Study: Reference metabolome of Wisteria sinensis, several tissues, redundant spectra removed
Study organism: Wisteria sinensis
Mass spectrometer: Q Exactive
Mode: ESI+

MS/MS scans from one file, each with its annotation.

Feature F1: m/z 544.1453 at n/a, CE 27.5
strong (>30%): 206.0449 [C10H8NO4+] 178.0499 [C9H8NO3+] 177.0547 [C10H9O3+] 145.0284 [C9H5O2+]
medium (5-30%): 321.0972 [C16H17O7+] 149.0598 [C9H9O2+] 132.0446 [C8H6NO+] 117.0338 [C8H5O+] 89.0391 [C7H5+]
weak (<5%): 339.1071 81.0342 [C5H5O+]
Call: Likely formula C26H25NO12 ([M+H]+, ion C26H26NO12+).

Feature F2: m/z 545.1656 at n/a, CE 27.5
strong (>30%): 287.0549 [C15H11O6+]
weak (<5%): 383.1125 [C21H19O7+] 153.0183 [C7H5O4+]
Call: The ion is C27H29O12+. Likely class: Flavonoids.
Candidates for C27H28O12 [M+H]+, with the chance of each: CC(=O)COC1C(C)OC(Oc2c(-c3ccc(O)cc3)oc3cc(O)cc(O)c3c2=O)C(O)C1OCC(C)=O: 0.06 | CCCC1OC(Oc2c(-c3ccc(O)cc3)oc3cc(O)cc(O)c3c2=O)C(O)C(OC(C)=O)C1OC(C)=O: 0.04 | other: 0.90

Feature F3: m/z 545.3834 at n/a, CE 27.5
strong (>30%): 545.3835 [C33H53O6+ (precursor)] 527.3729 [C33H51O5+ loss of H2O] 107.0859 [C8H11+] 105.0703 [C8H9+] 95.0861 [C7H11+] 93.0705 [C7H9+] 91.0548 [C7H7+] 81.0705 [C6H9+] 79.0549 [C6H7+] 67.0550 [C5H7+] 55.0551 [C4H7+]
medium (5-30%): 453.3347 335.2583 [C21H35O3+] 301.2520 [C21H33O+] 267.1591 [C15H23O4+] 159.1167 [C12H15+] 145.1010 [C11H13+] 133.1013 [C10H13+] 131.0859 [C10H11+] 125.0963 [C8H13O+] 121.1014 [C9H13+] 119.0860 [C9H11+] 109.1015 [C8H13+] 97.1016 [C7H13+] 95.0498 [C6H7O+] 83.0861 [C6H11+] 81.0342 [C5H5O+] 69.0706 [C5H9+]
Call: The ion is C33H53O6+.

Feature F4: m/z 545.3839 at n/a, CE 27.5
strong (>30%): 545.3838 [C33H53O6+ (precursor)] 527.3736 [C33H51O5+ loss of H2O] 119.0858 [C9H11+] 109.1015 [C8H13+] 107.0860 [C8H11+] 105.0704 [C8H9+] 95.0861 [C7H11+] 93.0705 [C7H9+] 91.0549 [C7H7+] 81.0706 [C6H9+] 79.0549 [C6H7+] 67.0551 [C5H7+] 55.0551 [C4H7+]
medium (5-30%): 453.3355 [C30H45O3+ loss of C3H8O3] 301.2528 [C21H33O+] 267.1591 [C15H23O4+] 147.1170 [C11H15+] 145.1015 [C11H13+] 133.1012 [C10H13+] 131.0856 [C10H11+] 125.0964 [C8H13O+] 121.1014 [C9H13+] 117.0701 [C9H9+] 97.1018 [C7H13+] 95.0498 [C6H7O+] 83.0861 [C6H11+] 81.0342 [C5H5O+] 69.0707 [C5H9+]
Call: The ion is C33H53O6+.

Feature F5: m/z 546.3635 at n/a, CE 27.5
strong (>30%): 461.2900 [C27H41O6+ loss of CH11NO3] 269.1747 [C15H25O4+] 267.1592 [C15H23O4+] 93.0705 [C7H9+] 81.0705 [C6H9+] 81.0342 [C5H5O+] 67.0551 [C5H7+]
medium (5-30%): 453.2845 [C25H41O7+ loss of C3H11NO2] 193.1225 [C12H17O2+] 159.1168 [C12H15+] 149.1328 [C11H17+] 133.1014 [C10H13+] 131.0855 [C10H11+] 121.1015 [C9H13+] 119.0859 [C9H11+] 111.0807 [C7H11O+] 109.1019 [C8H13+] 107.0861 [C8H11+] 105.0706 [C8H9+] 95.0860 [C7H11+] 95.0495 [C6H7O+] 91.0548 [C7H7+] 83.0862 [C6H11+] 83.0499 [C5H7O+] 79.0549 [C6H7+] 69.0706 [C5H9+] 57.0343 [C3H5O+] 55.0551 [C4H7+]
Call: Likely formula C28H48O9 ([M+NH4]+, ion C28H52NO9+). Likely class: Fatty Acyls.

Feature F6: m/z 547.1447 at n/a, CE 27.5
strong (>30%): 529.1345 [C26H25O12+ loss of H2O] 511.1239 [C26H23O11+ loss of 2 H2O] 499.1236 [C25H23O11+ loss of CH4O2] 493.1131 [C26H21O10+ loss of 3 H2O] 481.1132 [C25H21O10+ loss of CH6O3] 469.1132 [C24H21O10+ loss of C2H6O3] 451.1025 [C24H19O9+ loss of C2H8O4] 427.1029 [C22H19O9+] 409.0919 [C22H17O8+] 397.0919 [C21H17O8+] 391.0808 379.0813 [C21H15O7+] 361.0703 351.0865 [C20H15O6+] 349.0706 [C20H13O6+] 337.0705 [C19H13O6+] 325.0706 [C18H13O6+] 321.0757 [C19H13O5+] 307.0602 [C18H11O5+] 295.0602 [C17H11O5+] 121.0287 [C7H5O2+]
medium (5-30%): 547.1447 [C26H27O13+ (precursor)] 457.1126 [C23H21O10+ loss of C3H6O3] 433.0919 [C24H17O8+] 403.0811 [C23H15O7+] 363.0860 [C21H15O6+] 335.0912 [C20H15O5+] 333.0759 [C20H13O5+]
Call: The ion is C26H27O13+. Likely class: Flavonoids.
Candidates for C26H28O14 [M+H-H2O]+, with the chance of each: Schaftoside, O=c1cc(-c2ccc(O)cc2)oc2c(C3OCC(O)C(O)C3O)c(O)c(C3OC(CO)C(O)C(O)C3O)c(O)c12: 0.15 | Isoschaftoside, O=c1cc(-c2ccc(O)cc2)oc2c(C3OC(CO)C(O)C(O)C3O)c(O)c(C3OCC(O)C(O)C3O)c(O)c12: 0.06 | Apigenin 6-C-glucoside 8-C-arabinoside, O=c1cc(-c2ccc(O)cc2)oc2c(C3OC(CO)C(O)C3O)c(O)c(C3OC(CO)C(O)C(O)C3O)c(O)c12: 0.04 | other: 0.75

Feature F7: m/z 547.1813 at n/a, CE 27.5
strong (>30%): 367.1177 [C21H19O6+]
medium (5-30%): 352.0941 337.0706 [C19H13O6+] 313.0705 [C17H13O6+] 298.0471
weak (<5%): 385.1277 349.1066 334.0836 325.0707 309.0751 201.0543 85.0291
Call: Likely formula C27H30O12 ([M+H]+, ion C27H31O12+). Likely class: Isoflavonoids.

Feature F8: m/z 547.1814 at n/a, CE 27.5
strong (>30%): 367.1179 [C21H19O6+]
medium (5-30%): 352.0943 337.0706 [C19H13O6+] 313.0707 [C17H13O6+] 298.0475
weak (<5%): 385.1291 349.1074 325.0710 309.0764
Call: Likely formula C27H30O12 ([M+H]+, ion C27H31O12+). Likely class: Isoflavonoids.

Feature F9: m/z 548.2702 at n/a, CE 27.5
strong (>30%): 386.1321 351.1801 [C19H27O6+] 314.0741 313.0696 271.1179 [C13H19O6+] 229.0706 [C10H13O6+] 175.1482 [C13H19+] 147.1169 [C11H15+] 133.1012 [C10H13+] 119.0857 [C9H11+] 95.0861 [C7H11+] 85.0290 [C4H5O2+] 69.0707 [C5H9+]
medium (5-30%): 380.0373 362.0269 301.0706 [C16H13O6+] 215.0546 [C9H11O6+] 207.0649 [C11H11O4+] 167.0700 [C9H11O3+] 137.0600 [C8H9O2+] 121.1013 [C9H13+] 109.1017 [C8H13+] 107.0857 [C8H11+] 105.0702 [C8H9+] 93.0706 [C7H9+] 91.0548 [C7H7+] 83.0498 [C5H7O+] 69.0342 [C4H5O+]
Call: Likely formula C25H38O12 ([M+NH4]+, ion C25H42NO12+).

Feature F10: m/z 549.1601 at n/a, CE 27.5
strong (>30%): 301.0707 [C16H13O6+] 271.0601 [C15H11O5+]
medium (5-30%): 286.0472 [C15H10O6+•] 258.0525 [C14H10O5+•]
weak (<5%): 549.1590 [C26H29O13+ (precursor)] 167.0703 [C9H11O3+] 153.0183
Call: Likely formula C26H28O13 ([M+H]+, ion C26H29O13+). Likely class: Flavonoids.

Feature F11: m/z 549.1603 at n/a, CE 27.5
strong (>30%): 301.0707 [C16H13O6+] 271.0602 [C15H11O5+]
medium (5-30%): 286.0472 [C15H10O6+•]
weak (<5%): 287.0547 [C15H11O6+] 258.0526 153.0183 [C7H5O4+]
Call: Likely formula C26H28O13 ([M+H]+, ion C26H29O13+). Likely class: Flavonoids.

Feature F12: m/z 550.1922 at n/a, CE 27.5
strong (>30%): 207.0653 [C11H11O4+] 175.0391 [C10H7O3+] 147.0441 [C9H7O2+] 119.0495 [C8H7O+]
medium (5-30%): 369.1180 [C17H21O9+] 351.1076 [C17H19O8+] 182.0813 [C9H12NO3+] 165.0548 [C9H9O3+] 136.0758 [C8H10NO+] 127.0392 [C6H7O3+] 123.0443 [C7H7O2+] 91.0548 [C7H7+] 69.0343 [C4H5O+]
weak (<5%): 179.0705 157.0395 95.0497
Call: Likely formula C26H31NO12 ([M+H]+, ion C26H32NO12+). Likely class: Carboxylic acids and derivatives.
Candidates for C26H31NO12 [M+H]+, with the chance of each: COc1cc(C=CC(=O)OCC2OC(Oc3ccc(CC(N)C(=O)O)cc3)C(O)C(O)C2O)cc(OC)c1O (in silico): 0.19 | other: 0.81

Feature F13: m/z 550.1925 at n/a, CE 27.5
strong (>30%): 207.0654 [C11H11O4+] 175.0392 [C10H7O3+] 147.0441 [C9H7O2+] 119.0495 [C8H7O+]
medium (5-30%): 369.1184 [C17H21O9+] 351.1080 [C17H19O8+] 182.0814 [C9H12NO3+] 165.0547 [C9H9O3+] 136.0758 [C8H10NO+] 127.0393 [C6H7O3+] 123.0441 [C7H7O2+] 91.0548 [C7H7+] 69.0343 [C4H5O+]
weak (<5%): 179.0703 177.0551 [C10H9O3+] 167.0700 157.0397 145.0284 97.0289 95.0495
Call: Likely formula C26H31NO12 ([M+H]+, ion C26H32NO12+). Likely class: Carboxylic acids and derivatives.
Candidates for C26H31NO12 [M+H]+, with the chance of each: COc1cc(C=CC(=O)OCC2OC(Oc3ccc(CC(N)C(=O)O)cc3)C(O)C(O)C2O)cc(OC)c1O (in silico): 0.19 | other: 0.81

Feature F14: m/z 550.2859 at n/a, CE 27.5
strong (>30%): 163.0603 [C6H11O5+] 145.0496 [C6H9O4+] 127.0392 [C6H7O3+] 103.0394 [C4H7O3+] 99.0445 [C5H7O2+] 85.0291 [C4H5O2+]
medium (5-30%): 370.1405 307.1025 [C12H19O9+] 289.0905 227.1646 [C13H23O3+] 209.1541 [C13H21O2+] 205.0711 [C8H13O6+] 187.0600 [C8H11O5+] 167.0705 [C9H11O3+] 143.0564 137.0597 [C8H9O2+] 109.0288 [C6H5O2+] 97.0290 [C5H5O2+] 81.0341 [C5H5O+] 71.0499 [C4H7O+] 69.0343 [C4H5O+]
weak (<5%): 302.0743 271.0811 [C12H15O7+] 168.0739 121.1015 91.0548 [C7H7+] 70.9571 53.0394 [C4H5+]
Call: Likely formula C25H40O12 ([M+NH4]+, ion C25H44NO12+).

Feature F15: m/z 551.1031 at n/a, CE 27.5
strong (>30%): 303.0499 [C15H11O7+]
medium (5-30%): 257.0446 [C14H9O5+]
weak (<5%): 285.0394 [C15H9O6+] 275.0546 259.0602 229.0497 167.0706 153.0183 [C7H5O4+] 137.0233 135.0442
Call: The ion is C24H23O15+. Likely class: Flavonoids.

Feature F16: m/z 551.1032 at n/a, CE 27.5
strong (>30%): 303.0499 [C15H11O7+]
medium (5-30%): 127.0392 [C6H7O3+] 109.0288 [C6H5O2+] 87.0083 [C3H3O3+] 85.0291 [C4H5O2+] 81.0342 [C5H5O+] 69.0343 [C4H5O+]
weak (<5%): 257.0446 [C14H9O5+] 229.0497 [C13H9O4+] 165.0185 [C8H5O4+] 159.0289 [C6H7O5+] 153.0181 [C7H5O4+] 145.0496 [C6H9O4+] 137.0233 [C7H5O3+] 105.0187 [C3H5O4+] 99.0445 [C5H7O2+] 97.0289 [C5H5O2+]
Call: Neutral formula C24H22O15 ([M+H]+); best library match Quercetin 3-O-malonylglucoside, SMILES C1(COC(=O)CC(=O)O)OC(Oc2c(-c3ccc(O)c(O)c3)oc3cc(O)cc(O)c3c2=O)C(O)C(O)C1O. Isomers are not excluded. Compound class: Phenylpropanoids and polyketides / Flavonoids.

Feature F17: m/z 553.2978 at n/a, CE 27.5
strong (>30%): 553.2983 [C27H46NaO10+ (precursor)]
weak (<5%): 535.2850 483.2198 [C22H36NaO10+ loss of C5H10] 415.1952 [C18H32NaO9+] 391.2441 359.2066 [C18H31O7+] 359.1335 [C16H23O9+] 335.2078 [C16H31O7+] 331.0999 [C12H20NaO9+] 317.1961 [C16H29O6+] 315.1813 [C16H27O6+] 299.1867 281.0816 [C17H13O4+] 259.0806 [C11H15O7+] 203.0529 [C6H12NaO6+] 201.0370 [C6H10NaO6+] 185.0426 [C6H10NaO5+] 143.0566 133.0348 119.0857 [C9H11+] 95.0109 [C3H4NaO2+] 93.0704 [C7H9+] 91.0548 [C7H7+] 83.0109 [C2H4NaO2+] 81.0704 [C6H9+] 79.0549 [C6H7+] 67.0549 [C5H7+] 55.0550 [C4H7+]
Call: Likely formula C27H46O10 ([M+Na]+, ion C27H46NaO10+).

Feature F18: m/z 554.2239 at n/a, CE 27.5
strong (>30%): 143.0567 129.0549 [C6H9O3+] 107.0496 [C7H7O+] 91.0549 [C7H7+] 85.0291 [C4H5O2+] 71.0500 [C4H7O+]
medium (5-30%): 207.0659 [C11H11O4+] 167.0710 [C9H11O3+] 163.0394 [C9H7O3+] 161.0604 [C10H9O2+] 147.0653 [C6H11O4+] 144.0600 144.0408 137.0598 [C8H9O2+] 127.0393 [C6H7O3+] 121.0654 [C8H9O+] 121.0289 [C7H5O2+] 119.0496 [C8H7O+] 111.0446 [C6H7O2+] 109.0289 [C6H5O2+] 97.0290 [C5H5O2+] 83.0499 [C5H7O+] 81.0343 [C5H5O+] 79.0551 [C6H7+] 75.0447 [C3H7O2+] 69.0347 67.0551 [C5H7+] 57.0344 [C3H5O+]
Call: Likely formula C26H32O12 ([M+NH4]+, ion C26H36NO12+). Likely class: Organooxygen compounds.

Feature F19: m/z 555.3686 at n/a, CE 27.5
strong (>30%): 555.3679 [C34H51O6+ (precursor)] 275.2007 [C18H27O2+] 147.1169 [C11H15+] 133.1013 [C10H13+] 119.0858 [C9H11+] 105.0703 [C8H9+] 97.0653 [C6H9O+] 95.0861 [C7H11+] 95.0497 [C6H7O+] 93.0704 [C7H9+] 91.0548 [C7H7+] 81.0706 [C6H9+] 79.0549 [C6H7+] 69.0707 [C5H9+] 67.0551 [C5H7+]
medium (5-30%): 179.1430 [C12H19O+] 171.1168 [C13H15+] 159.1171 [C12H15+] 145.1013 [C11H13+] 131.0858 [C10H11+] 117.0702 [C9H9+] 109.1015 [C8H13+] 107.0860 [C8H11+] 107.0496 [C7H7O+] 83.0498 [C5H7O+] 81.0342 [C5H5O+] 55.0551 [C4H7+] 55.0187 [C3H3O+]
Call: The ion is C34H51O6+.

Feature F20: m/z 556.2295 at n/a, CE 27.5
strong (>30%): 524.2033 [C27H30N3O8+ loss of CH4O] 317.1134 [C16H17N2O5+]
medium (5-30%): 556.2297 [C28H34N3O9+ (precursor)] 542.2136 [C27H32N3O9+ loss of CH2] 474.1682 316.1057 289.1182 [C15H17N2O4+] 285.0873 [C15H13N2O4+] 276.0868 [C14H14NO5+] 257.0926 [C14H13N2O3+] 208.0971 [C11H14NO3+] 180.1021 [C10H14NO2+] 162.0915 [C10H12NO+] 136.0759 [C8H10NO+] 93.0705 [C7H9+]
weak (<5%): 492.1752 383.1248 [C20H19N2O6+] 299.1033 258.1003 255.0766 [C14H11N2O3+] 250.1082 243.0764 [C13H11N2O3+] 229.0972 [C13H13N2O2+] 215.0828 168.1016 143.0565 111.0809 [C7H11O+] 91.0549 [C7H7+]
Call: Likely formula C28H33N3O9 ([M+H]+, ion C28H34N3O9+).

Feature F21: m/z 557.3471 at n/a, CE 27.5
strong (>30%): 557.3475 [C33H49O7+ (precursor)] 291.1955 [C18H27O3+] 91.0548 [C7H7+] 81.0705 [C6H9+] 81.0342 [C5H5O+] 79.0549 [C6H7+] 67.0551 [C5H7+] 55.0551 [C4H7+]
medium (5-30%): 539.3370 [C33H47O6+ loss of H2O] 223.1326 [C13H19O3+] 219.1377 [C14H19O2+] 193.1224 [C12H17O2+] 145.1012 [C11H13+] 131.0856 [C10H11+] 129.0699 [C10H9+] 125.0961 [C8H13O+] 119.0858 [C9H11+] 117.0702 [C9H9+] 109.1016 [C8H13+] 107.0859 [C8H11+] 107.0496 [C7H7O+] 105.0703 [C8H9+] 97.1018 [C7H13+] 95.0860 [C7H11+] 95.0497 [C6H7O+] 93.0704 [C7H9+] 83.0862 [C6H11+] 69.0707 [C5H9+]
Call: The ion is C33H49O7+.

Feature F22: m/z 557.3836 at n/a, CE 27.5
strong (>30%): 557.3840 [C34H53O6+ (precursor)] 279.1591 [C16H23O4+] 107.0860 [C8H11+] 105.0703 [C8H9+] 95.0860 [C7H11+] 93.0704 [C7H9+] 91.0548 [C7H7+] 81.0705 [C6H9+] 79.0549 [C6H7+] 67.0550 [C5H7+]
medium (5-30%): 539.3741 [C34H51O5+ loss of H2O] 261.2211 [C18H29O+] 241.1434 [C13H21O4+] 187.1120 [C13H15O+] 159.1169 [C12H15+] 145.1014 [C11H13+] 135.1169 [C10H15+] 133.1012 [C10H13+] 131.0858 [C10H11+] 121.1013 [C9H13+] 119.0858 [C9H11+] 117.0701 [C9H9+] 109.1016 [C8H13+] 107.0496 [C7H7O+] 95.0497 [C6H7O+] 81.0342 [C5H5O+] 69.0707 [C5H9+] 55.0551 [C4H7+]
Call: The ion is C34H53O6+.
